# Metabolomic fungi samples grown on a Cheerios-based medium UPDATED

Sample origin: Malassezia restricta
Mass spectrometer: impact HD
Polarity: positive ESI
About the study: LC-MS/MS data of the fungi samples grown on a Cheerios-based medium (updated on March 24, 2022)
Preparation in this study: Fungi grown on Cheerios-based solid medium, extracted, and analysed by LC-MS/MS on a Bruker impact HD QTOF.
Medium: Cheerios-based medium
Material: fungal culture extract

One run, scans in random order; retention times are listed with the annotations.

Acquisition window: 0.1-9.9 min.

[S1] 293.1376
81.0690 = 0.23 = C6H9+, 123.0431 = 0.88, 149.0581 = 0.21, 151.0388 = 0.99 = C8H7O3+, 153.0541 = 0.18 = C8H9O3+, 163.0392 = 0.21 = C9H7O3+, 165.0540 = 0.44 = C9H9O3+, 167.0323 = 0.61 = C8H7O4+
173.0595 = 0.15 = C11H9O2+, 177.0542 = 1.00 = C10H9O3+, 181.0502 = 0.23 = C9H9O4+, 193.0490 = 0.42 = C10H9O4+, 205.0487 = 0.31 = C11H9O4+ (loss of C5H12O), 247.1340 = 0.41 = C15H19O3+ (loss of CH2O2)
Annotation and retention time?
Formula C16H20O5, ion [M+H]+. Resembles curvularin (CC1CCCCCC(=O)c2c(O)cc(O)cc2CC(=O)O1) but not peak for peak; possibly an isomer. Belongs to Phenylpropanoids and polyketides > Macrolides and analogues. tR 3.8 min.

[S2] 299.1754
123.0796 = 0.22, 123.1156 = 0.10 = C9H15+, 167.0717 = 0.11 = C12H9N+•, 168.0816 = 0.25 = C12H10N+, 183.0950 = 0.09, 192.0782 = 0.11, 193.0899 = 0.14, 198.1297 = 0.10
202.1053 = 0.08, 208.1109 = 0.38 = C15H14N+ (loss of C3H9NO2), 209.1172 = 0.08, 210.1277 = 0.09 = C15H16N+ (loss of C3H7NO2), 239.1514 = 0.27, 299.1761 = 1.00 = C18H23N2O2+ (precursor)
Which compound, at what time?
Ion formula C18H23N2O2+; adduct and structure open. Class: Ergoline and derivatives. tR 2.8 min.

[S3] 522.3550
86.0962 = 0.09 = C5H12N+, 104.1061 = 0.28 = C5H14NO+, 124.9987 = 0.08 = C2H6O4P+, 184.0726 = 1.00 = C5H15NO4P+, 185.0752 = 0.07, 193.0814 = 0.02, 209.0762 = 0.03, 249.1127 = 0.02
251.1267 = 0.03, 258.1093 = 0.03, 279.1228 = 0.03, 339.2889 = 0.03, 504.3462 = 0.05 = C26H51NO6P+ (loss of H2O), 522.3564 = 0.22 = C26H53NO7P+ (precursor)
What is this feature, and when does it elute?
Lipid: LPC 18:1 (C26H52NO7P, [M+H]+). tR 5.1 min.

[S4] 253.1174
123.0419 = 0.08, 147.0921 = 0.88 = C9H11N2+, 148.0963 = 0.14, 161.1068 = 1.00 = C10H13N2+ (loss of C2H4O4), 162.1135 = 0.18 = C10H14N2+•, 163.1209 = 0.08, 165.1048 = 0.11, 175.0848 = 0.18
189.1009 = 0.17 = C11H13N2O+ (loss of CH2O2 + H2O), 193.0939 = 0.10, 207.1128 = 0.86 = C11H15N2O2+ (loss of CH2O2), 217.0942 = 0.10, 235.1086 = 0.96 = C12H15N2O3+ (loss of H2O), 236.1119 = 0.15
Annotation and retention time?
Ion C12H17N2O4+, likely [M+H]+ of C12H16N2O4; structure open. Class: Diazines. tR 2.8 min.
Ranked candidates for C12H16N2O4 [M+H]+: 3-ethyl-2,5-pyrazinedipropanoic acid, CCc1nc(CCC(=O)O)cnc1CCC(=O)O 43%; Cc1nc(CCC(=O)O)c(C)nc1CCC(=O)O 11%; O=C(O)CCCc1cnc(CCCC(=O)O)cn1 (in silico) 3%; other 43%

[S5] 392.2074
93.0696 = 0.11 = C7H9+, 107.0836 = 0.09, 122.0616 = 0.07, 123.0807 = 0.04, 135.1164 = 0.19 = C10H15+, 149.1316 = 1.00 = C11H17+, 150.1335 = 0.09, 152.0723 = 0.14
166.0505 = 0.08 = C8H8NO3+, 177.1290 = 0.14, 198.0761 = 0.64 = C9H12NO4+, 199.0802 = 0.05, 349.1454 = 0.05, 356.1822 = 0.05 = C21H26NO4+ (loss of 2 H2O)
Which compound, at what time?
Ion formula C21H30NO6+; adduct and structure open. tR 4.2 min.

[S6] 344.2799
79.0539 = 0.07, 81.0705 = 0.06 = C6H9+, 85.1017 = 0.09 = C6H13+, 88.0389 = 0.29 = C3H6NO2+, 95.0847 = 0.28 = C7H11+, 97.0636 = 0.09, 106.0487 = 1.00 = C3H8NO3+, 111.0431 = 0.09
123.0416 = 0.07, 125.0945 = 0.06, 139.0754 = 0.07, 141.0906 = 0.06, 287.0550 = 0.06, 326.2756 = 0.06
Annotation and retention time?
Formula C19H37NO4, ion [M+H]+. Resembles Ser-C16:0 (C(O)C(NC(=O)CCCCCCCCCCCCCCC)C(=O)O) but not peak for peak; possibly an isomer. Branching and double-bond position are not determined by this spectrum. tR 5.5 min.

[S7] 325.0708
121.1016 = 0.01, 123.0801 = 0.01, 228.0428 = 0.02, 254.0563 = 0.03, 281.0443 = 0.43 = C16H9O5+ (loss of C2H4O), 282.0508 = 0.20 = C16H10O5+•, 283.0531 = 0.02, 297.0768 = 0.04 = C17H13O5+ (loss of CO)
298.0779 = 0.01, 309.0381 = 0.04 = C17H9O6+ (loss of CH4), 310.0476 = 1.00 = C17H10O6+•, 311.0503 = 0.15, 325.0714 = 0.49 = C18H13O6+ (precursor)
Annotation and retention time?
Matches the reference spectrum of Sterigmatocystin. Formula C18H12O6, ion [M+H]+, structure COc1cc2c(c3oc4cccc(O)c4c(=O)c13)C1C=COC1O2. (Phenylpropanoids and polyketides > Sterigmatocystins). tR 4.5 min.

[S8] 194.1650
90.0482 = 0.04, 94.0656 = 0.08 = C6H8N+, 96.0662 = 0.05, 111.0911 = 0.77 = C6H11N2+ (loss of C5H9N), 112.0937 = 0.05, 123.0808 = 0.09, 125.1058 = 0.57 = C7H13N2+ (loss of C4H7N), 126.1143 = 1.00
127.1168 = 0.04, 137.0177 = 0.05, 186.9374 = 0.06, 194.1653 = 0.08 = C11H20N3+ (precursor)
Which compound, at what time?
Ion formula C11H20N3+; adduct and structure open. tR 1.4 min.

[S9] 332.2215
93.0687 = 0.24 = C7H9+, 107.0855 = 0.20 = C8H11+, 126.0909 = 0.20 = C7H12NO+, 135.1158 = 0.46 = C10H15+, 136.0754 = 0.55 = C8H10NO+, 149.1321 = 0.53 = C11H17+, 152.0686 = 0.33, 154.0862 = 1.00 = C8H12NO2+
156.1019 = 0.21 = C8H14NO2+, 159.1168 = 0.34 = C12H15+, 177.1270 = 0.22 = C12H17O+, 182.0834 = 0.23, 198.1120 = 0.43 = C10H16NO3+, 314.2130 = 0.24 = C20H28NO2+ (loss of H2O)
Which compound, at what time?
Ion formula C20H30NO3+; adduct and structure open. tR 4.1 min.

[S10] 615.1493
123.0407 = 0.26, 181.0824 = 0.17, 209.0790 = 0.22, 237.1102 = 0.15, 327.1242 = 0.49 = C19H19O5+, 329.1586 = 0.20, 341.1757 = 0.18, 569.1468 = 0.22 = C32H25O10+ (loss of CH2O2)
571.1543 = 0.29 = C32H27O10+ (loss of CO2), 572.1624 = 0.15, 579.1238 = 0.19 = C33H23O10+ (loss of 2 H2O), 597.1371 = 1.00 = C33H25O11+ (loss of H2O), 598.1442 = 0.38 = C33H26O11+•, 615.1500 = 0.22 = C33H27O12+ (precursor)
Identity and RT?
Ion formula C33H27O12+; adduct and structure open. tR 5.3 min.

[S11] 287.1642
83.0492 = 0.36 = C5H7O+, 91.0524 = 0.24, 93.0696 = 0.30 = C7H9+, 107.0482 = 0.59 = C7H7O+, 128.0605 = 0.42, 129.0694 = 0.82 = C10H9+, 139.0385 = 1.00 = C7H7O3+, 153.0553 = 0.40 = C8H9O3+
157.0647 = 0.42 = C11H9O+, 158.0707 = 0.25, 165.0538 = 0.92 = C9H9O3+, 185.0582 = 0.22 = C12H9O2+, 216.0786 = 0.29 = C13H12O3+•, 217.0853 = 0.59 = C13H13O3+ (loss of C5H10)
Identity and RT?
Ion formula C18H23O3+; adduct and structure open. tR 4.9 min.

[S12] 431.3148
121.0994 = 0.11, 133.1001 = 0.10 = C10H13+, 145.1007 = 0.09 = C11H13+, 147.1163 = 0.13 = C11H15+, 157.1006 = 0.25 = C12H13+, 159.1164 = 0.21 = C12H15+, 173.1313 = 0.08 = C13H17+, 175.1126 = 0.09 = C12H15O+
253.1950 = 0.83 = C19H25+, 254.1982 = 0.18, 269.1902 = 0.16 = C19H25O+, 271.2055 = 1.00 = C19H27O+, 272.2100 = 0.20, 413.3058 = 0.19
Which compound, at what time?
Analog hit: diosgenin | CC1CCC2(OC1)OC1CC3C4CC=C5CC(O)CCC5(C)C4CCC3(C)C1C2C | [M+H]+ | delta +15.9949 | +O. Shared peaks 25, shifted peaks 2. That gives C27H42O4 ([M+H]+). Suggests an extra oxygen (hydroxylated or oxidized form). The link is tentative. tR 5.2 min.

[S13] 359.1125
229.0500 = 0.06 = C13H9O4+, 257.0441 = 0.65 = C14H9O5+, 258.0464 = 0.09, 271.0601 = 0.22 = C15H11O5+ (loss of C4H8O2), 295.0959 = 0.05 = C18H15O4+ (loss of CH2O2 + H2O), 298.0826 = 0.06, 308.0670 = 0.05, 313.1067 = 1.00 = C18H17O5+ (loss of CH2O2)
314.1114 = 0.22, 323.0911 = 0.07 = C19H15O5+ (loss of 2 H2O), 326.0784 = 0.87 = C18H14O6+•, 327.0822 = 0.19, 341.1017 = 0.72 = C19H17O6+ (loss of H2O), 342.1066 = 0.14
What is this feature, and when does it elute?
Ion C19H19O7+, likely [M+H]+ of C19H18O7; structure open. tR 4.6 min.

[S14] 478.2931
97.0658 = 0.17 = C6H9O+, 99.0430 = 0.09 = C5H7O2+, 113.0590 = 0.09 = C6H9O2+, 123.0405 = 0.11, 123.0814 = 0.14, 135.1162 = 0.11 = C10H15+, 155.0073 = 0.08, 306.2793 = 1.00 = C20H36NO+
307.2844 = 0.38, 337.2750 = 0.61 = C21H37O3+, 338.2798 = 0.25, 371.1079 = 0.12, 475.3184 = 0.11, 476.3198 = 0.11
What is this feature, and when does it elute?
Fragments are those of a lysophosphatidylethanolamine. Mass fits LPE 18:2, C23H44NO7P, as [M+H]+. tR 4.8 min.

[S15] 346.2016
107.0849 = 0.19 = C8H11+, 122.0600 = 0.11 = C7H8NO+, 135.1163 = 0.56 = C10H15+, 140.0702 = 1.00 = C7H10NO2+, 149.1323 = 0.16 = C11H17+, 150.0535 = 0.12 = C8H8NO2+, 152.0702 = 0.19 = C8H10NO2+, 159.1166 = 0.48 = C12H15+
168.0652 = 0.53 = C8H10NO3+, 177.1271 = 0.14 = C12H17O+, 196.0600 = 0.17 = C9H10NO4+, 212.0926 = 0.13 = C10H14NO4+, 214.0710 = 0.20, 328.1909 = 0.40 = C20H26NO3+ (loss of H2O)
Which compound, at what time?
Ion formula C20H28NO4+; adduct and structure open. tR 4.3 min.

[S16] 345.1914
95.0833 = 0.25, 105.0688 = 0.22 = C8H9+, 107.0849 = 0.25 = C8H11+, 111.0434 = 0.41 = C6H7O2+, 133.1010 = 0.37 = C10H13+, 147.1153 = 0.25 = C11H15+, 161.0955 = 0.29 = C11H13O+, 175.1479 = 0.69 = C13H19+
189.1628 = 0.34 = C14H21+, 199.1474 = 0.38 = C15H19+, 217.1605 = 0.37, 235.1693 = 1.00 = C15H23O2+, 245.1548 = 0.34 = C16H21O2+, 263.1663 = 0.24
Which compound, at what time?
Ion C17H29O7+, likely [M+H]+ of C17H28O7; structure open. tR 3.5 min.
Ranked candidates for C17H28O7 [M+H]+: 3-hydroxytetradec-13-ene-1,3,4-tricarboxylic acid, C=CCCCCCCCCC(C(=O)O)C(O)(CCC(=O)O)C(=O)O 10%; O=C1CCC(C(=O)O)(C(CCCCCCCCCCO)C(=O)O)O1 6%; O=C(O)CCCCCCCCCCC(=O)CC(CC(=O)O)C(=O)O (in silico) 3%; other 81%

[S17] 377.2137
95.0858 = 0.06 = C7H11+, 123.0786 = 0.09, 145.1011 = 0.06, 147.1148 = 0.07, 163.0726 = 0.42 = C6H7N6+, 164.0728 = 0.08, 177.0883 = 1.00 = C7H9N6+, 178.0904 = 0.12
183.0783 = 0.09, 207.0990 = 0.63 = C8H11N6O+, 208.1068 = 0.06, 209.1170 = 0.06, 239.1219 = 0.07, 253.1385 = 0.12 = C9H21N2O6+
Identity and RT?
C14H28N6O6, [M+H]+: COCN(CO)c1nc(N(COC)COC)nc(N(COC)COC)n1 or an isomer (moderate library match). tR 3.4 min.
